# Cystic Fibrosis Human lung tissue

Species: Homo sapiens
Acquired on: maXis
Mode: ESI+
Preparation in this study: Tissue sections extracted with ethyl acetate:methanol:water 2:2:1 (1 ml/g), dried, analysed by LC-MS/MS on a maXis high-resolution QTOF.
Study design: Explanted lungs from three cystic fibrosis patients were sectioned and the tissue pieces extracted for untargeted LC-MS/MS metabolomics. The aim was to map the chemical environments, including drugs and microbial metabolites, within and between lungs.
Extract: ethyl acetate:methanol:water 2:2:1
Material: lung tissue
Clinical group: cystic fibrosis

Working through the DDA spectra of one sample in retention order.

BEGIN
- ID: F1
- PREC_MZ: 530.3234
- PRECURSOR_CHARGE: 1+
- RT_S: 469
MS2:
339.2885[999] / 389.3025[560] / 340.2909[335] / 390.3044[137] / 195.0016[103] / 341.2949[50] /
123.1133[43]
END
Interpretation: Level 3: LPE 22:4 | C27H48NO7P | [M+H]+.
Peaks:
339.2885 = C21H39O3+
389.3025 = C25H41O3+

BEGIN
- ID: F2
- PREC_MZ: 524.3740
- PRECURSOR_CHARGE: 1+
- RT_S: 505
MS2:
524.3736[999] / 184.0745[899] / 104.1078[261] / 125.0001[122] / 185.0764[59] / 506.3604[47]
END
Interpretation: Ion formula C26H55NO7P+; adduct and structure open.
Peaks:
104.1078 = C5H14NO+
506.3604 = C26H53NO6P+
524.3736 = precursor

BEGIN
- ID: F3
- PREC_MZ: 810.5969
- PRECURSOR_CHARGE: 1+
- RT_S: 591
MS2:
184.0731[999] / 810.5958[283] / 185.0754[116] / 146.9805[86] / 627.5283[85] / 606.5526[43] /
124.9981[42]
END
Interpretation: Ion formula C44H86NNaO8P+; adduct and structure open.

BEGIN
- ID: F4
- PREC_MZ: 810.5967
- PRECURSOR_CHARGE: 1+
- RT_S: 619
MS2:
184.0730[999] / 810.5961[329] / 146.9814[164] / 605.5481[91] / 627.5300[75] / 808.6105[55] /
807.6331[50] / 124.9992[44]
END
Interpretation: Likely formula C46H84NO8P ([M+H]+, ion C46H85NO8P+).
Peaks:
605.5481 = C39H73O4+
810.5961 = precursor

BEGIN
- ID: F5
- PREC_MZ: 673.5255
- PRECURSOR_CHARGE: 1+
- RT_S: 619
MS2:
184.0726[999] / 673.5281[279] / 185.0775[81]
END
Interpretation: Likely formula C37H73N2O6P ([M+H]+, ion C37H74N2O6P+).

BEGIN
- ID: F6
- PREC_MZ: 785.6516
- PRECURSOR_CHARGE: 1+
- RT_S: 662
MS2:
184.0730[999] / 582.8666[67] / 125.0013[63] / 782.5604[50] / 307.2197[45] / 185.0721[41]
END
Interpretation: SM 40:2;O2, C45H89N2O6P, [M+H]+; sphingomyelin by its class-specific fragments.

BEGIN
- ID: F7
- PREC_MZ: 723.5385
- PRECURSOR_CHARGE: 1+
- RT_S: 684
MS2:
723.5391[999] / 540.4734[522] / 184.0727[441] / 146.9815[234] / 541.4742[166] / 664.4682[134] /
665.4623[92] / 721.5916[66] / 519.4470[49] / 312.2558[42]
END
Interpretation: Likely formula C39H77N2O6P ([M+Na]+, ion C39H77N2NaO6P+).
Peaks:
664.4682 = C36H68NNaO6P+
665.4623 = C35H67N2NaO6P+
723.5391 = precursor

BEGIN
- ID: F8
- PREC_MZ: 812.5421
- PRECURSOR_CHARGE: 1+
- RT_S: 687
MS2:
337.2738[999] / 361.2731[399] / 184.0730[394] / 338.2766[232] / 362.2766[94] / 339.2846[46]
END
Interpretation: Likely formula C44H78NO10P ([M+H]+, ion C44H79NO10P+). Likely class: Glycerophospholipids.
Peaks:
337.2738 = C21H37O3+
361.2731 = C23H37O3+

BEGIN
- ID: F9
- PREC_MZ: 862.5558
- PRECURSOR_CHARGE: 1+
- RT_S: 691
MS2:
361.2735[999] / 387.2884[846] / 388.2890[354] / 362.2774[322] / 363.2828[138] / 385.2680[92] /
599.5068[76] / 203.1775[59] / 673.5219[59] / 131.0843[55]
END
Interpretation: Likely formula C48H77O10P ([M+NH4]+, ion C48H81NO10P+).
Peaks:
131.0843 = C10H11+
361.2735 = C23H37O3+
387.2884 = C25H39O3+

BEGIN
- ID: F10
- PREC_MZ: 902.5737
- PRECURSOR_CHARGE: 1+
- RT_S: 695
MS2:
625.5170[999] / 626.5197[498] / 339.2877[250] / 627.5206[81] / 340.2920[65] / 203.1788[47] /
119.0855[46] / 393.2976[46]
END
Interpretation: phosphatidylinositol; PI 38:5; C47H81O13P; [M+NH4]+.
Peaks:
119.0855 = C9H11+
203.1788 = C15H23+
339.2877 = C21H39O3+
393.2976 = C24H41O4+

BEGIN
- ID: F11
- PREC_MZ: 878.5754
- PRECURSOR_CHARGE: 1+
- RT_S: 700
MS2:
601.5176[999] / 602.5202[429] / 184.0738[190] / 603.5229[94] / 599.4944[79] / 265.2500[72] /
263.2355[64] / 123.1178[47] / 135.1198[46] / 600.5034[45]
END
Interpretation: Lipid: PI 36:3 (C45H81O13P, [M+NH4]+).
Peaks:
123.1178 = C9H15+
263.2355 = C18H31O+
601.5176 = C39H69O4+

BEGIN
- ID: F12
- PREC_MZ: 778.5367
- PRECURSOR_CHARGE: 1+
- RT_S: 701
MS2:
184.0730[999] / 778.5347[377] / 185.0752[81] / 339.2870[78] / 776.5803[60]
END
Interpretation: phosphatidylcholine; PC 36:6; C44H76NO8P; [M+H]+. Only the total of carbons and double bonds is known.
Peaks:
339.2870 = C21H39O3+
778.5347 = precursor

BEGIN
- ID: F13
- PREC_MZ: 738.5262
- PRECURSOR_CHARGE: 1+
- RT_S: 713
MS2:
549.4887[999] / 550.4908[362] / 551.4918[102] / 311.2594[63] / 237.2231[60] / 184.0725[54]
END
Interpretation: [M+NH4]+ of PG 32:1, C38H73O10P (rule-based lipid annotation).
Peaks:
311.2594 = C19H35O3+
549.4887 = C35H65O4+

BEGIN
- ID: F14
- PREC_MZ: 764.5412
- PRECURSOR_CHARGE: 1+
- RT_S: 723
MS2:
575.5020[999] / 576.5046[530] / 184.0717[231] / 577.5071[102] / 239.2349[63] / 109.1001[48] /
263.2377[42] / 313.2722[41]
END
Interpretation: phosphatidylglycerol (or its isomer BMP); PG 34:2; C40H75O10P; [M+NH4]+.
Peaks:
109.1001 = C8H13+
239.2349 = C16H31O+
263.2377 = C18H31O+
313.2722 = C19H37O3+
575.5020 = C37H67O4+

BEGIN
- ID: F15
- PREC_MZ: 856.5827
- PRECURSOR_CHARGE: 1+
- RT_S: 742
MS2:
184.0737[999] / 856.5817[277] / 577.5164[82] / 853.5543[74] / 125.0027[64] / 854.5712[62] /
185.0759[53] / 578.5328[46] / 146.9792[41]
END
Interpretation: Likely formula C50H82NO8P ([M+H]+, ion C50H83NO8P+).
Peaks:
577.5164 = C37H69O4+
578.5328 = C40H68NO+
856.5817 = precursor

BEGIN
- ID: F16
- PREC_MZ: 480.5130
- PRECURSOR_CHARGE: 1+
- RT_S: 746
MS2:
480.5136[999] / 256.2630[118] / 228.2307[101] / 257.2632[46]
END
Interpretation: Ion formula C32H66NO+; adduct and structure open.
Peaks:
228.2307 = C14H30NO+
256.2630 = C16H34NO+
480.5136 = precursor

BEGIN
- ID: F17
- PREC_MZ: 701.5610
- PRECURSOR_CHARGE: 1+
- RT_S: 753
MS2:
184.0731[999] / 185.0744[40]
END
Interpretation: Likely formula C39H77N2O6P ([M+H]+, ion C39H78N2O6P+).

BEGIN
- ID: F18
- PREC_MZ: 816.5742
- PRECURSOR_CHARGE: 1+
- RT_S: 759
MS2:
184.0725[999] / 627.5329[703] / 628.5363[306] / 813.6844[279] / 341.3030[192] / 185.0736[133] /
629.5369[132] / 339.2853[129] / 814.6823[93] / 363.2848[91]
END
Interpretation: PG 38:4, C44H79O10P, [M+NH4]+; phosphatidylglycerol (or its isomer BMP) by its class-specific fragments.
Peaks:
341.3030 = C21H41O3+
627.5329 = C41H71O4+

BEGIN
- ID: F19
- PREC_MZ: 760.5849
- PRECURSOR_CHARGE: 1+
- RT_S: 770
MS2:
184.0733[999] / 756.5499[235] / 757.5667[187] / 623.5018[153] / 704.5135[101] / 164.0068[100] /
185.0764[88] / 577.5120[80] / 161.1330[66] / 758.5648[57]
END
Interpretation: Likely formula C42H82NO8P ([M+H]+, ion C42H83NO8P+).
Peaks:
161.1330 = C12H17+

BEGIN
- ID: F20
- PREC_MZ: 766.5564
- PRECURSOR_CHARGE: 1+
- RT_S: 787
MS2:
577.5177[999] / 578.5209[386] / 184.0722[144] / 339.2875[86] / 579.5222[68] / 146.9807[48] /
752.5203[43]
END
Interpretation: Likely formula C40H77O10P ([M+NH4]+, ion C40H81NO10P+). Likely class: Glycerophospholipids.
Peaks:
339.2875 = C21H39O3+
577.5177 = C37H69O4+

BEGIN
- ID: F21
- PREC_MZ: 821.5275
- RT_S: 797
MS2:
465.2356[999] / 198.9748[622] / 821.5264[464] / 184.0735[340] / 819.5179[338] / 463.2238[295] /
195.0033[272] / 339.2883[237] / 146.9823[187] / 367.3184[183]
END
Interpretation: Unknown.

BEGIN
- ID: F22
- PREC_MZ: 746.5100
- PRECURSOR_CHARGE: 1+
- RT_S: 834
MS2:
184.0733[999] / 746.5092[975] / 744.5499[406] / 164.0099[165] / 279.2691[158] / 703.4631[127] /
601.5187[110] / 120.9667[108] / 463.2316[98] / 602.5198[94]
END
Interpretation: Ion formula C41H74NNaO7P+; adduct and structure open. This ion alone may not settle the call.
Peaks:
279.2691 = C19H35O+
703.4631 = C39H69NaO7P+
746.5092 = precursor

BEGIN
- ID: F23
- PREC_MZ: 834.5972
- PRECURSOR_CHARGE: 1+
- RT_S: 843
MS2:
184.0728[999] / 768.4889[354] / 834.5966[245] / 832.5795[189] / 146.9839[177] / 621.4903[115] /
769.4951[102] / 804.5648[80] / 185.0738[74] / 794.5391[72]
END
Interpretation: Likely formula C48H84NO8P ([M+H]+, ion C48H85NO8P+). Likely class: Glycerophospholipids.
Peaks:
621.4903 = C41H65O4+
834.5966 = precursor

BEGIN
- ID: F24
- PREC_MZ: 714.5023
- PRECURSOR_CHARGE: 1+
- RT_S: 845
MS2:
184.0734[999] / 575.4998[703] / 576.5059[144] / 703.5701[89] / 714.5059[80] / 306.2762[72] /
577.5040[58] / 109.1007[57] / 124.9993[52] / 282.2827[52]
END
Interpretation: Ion formula C37H74NNaO8P+; adduct and structure open. Likely class: Glycerophospholipids. This ion alone may not settle the call.
Peaks:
109.1007 = C8H13+
306.2762 = C18H37NNaO+
575.4998 = C35H68NaO4+
714.5059 = precursor

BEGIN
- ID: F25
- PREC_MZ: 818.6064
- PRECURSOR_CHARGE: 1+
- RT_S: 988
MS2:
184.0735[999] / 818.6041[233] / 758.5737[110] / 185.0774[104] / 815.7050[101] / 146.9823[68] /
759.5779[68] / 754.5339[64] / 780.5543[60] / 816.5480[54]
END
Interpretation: Likely formula C48H84NO7P ([M+H]+, ion C48H85NO7P+). Likely class: Glycerophospholipids.

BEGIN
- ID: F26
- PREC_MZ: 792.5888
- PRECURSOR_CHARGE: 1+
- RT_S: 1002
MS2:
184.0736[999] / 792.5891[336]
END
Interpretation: Likely formula C46H82NO7P ([M+H]+, ion C46H83NO7P+).

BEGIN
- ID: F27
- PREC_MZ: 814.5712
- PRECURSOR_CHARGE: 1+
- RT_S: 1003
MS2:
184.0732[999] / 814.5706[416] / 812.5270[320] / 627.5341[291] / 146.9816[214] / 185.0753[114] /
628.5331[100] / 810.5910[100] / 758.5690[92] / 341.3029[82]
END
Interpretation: Ion formula C46H82NNaO7P+; adduct and structure open. This ion alone may not settle the call.
Peaks:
341.3029 = C21H41O3+
814.5706 = precursor

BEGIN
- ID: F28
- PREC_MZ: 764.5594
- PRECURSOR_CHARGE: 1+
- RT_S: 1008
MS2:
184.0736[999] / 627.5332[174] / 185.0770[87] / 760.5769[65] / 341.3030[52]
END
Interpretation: ether phosphatidylcholine; PC O-36:6; C44H78NO7P; [M+H]+.
Peaks:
341.3030 = C21H41O3+
627.5332 = C41H71O4+

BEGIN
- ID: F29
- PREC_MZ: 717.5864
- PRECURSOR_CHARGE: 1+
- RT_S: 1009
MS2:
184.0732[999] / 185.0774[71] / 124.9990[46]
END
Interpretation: Fragments are those of a sphingomyelin. Mass fits SM 35:1;O2, C40H81N2O6P, as [M+H]+. Sum composition; the individual chains are not resolved.
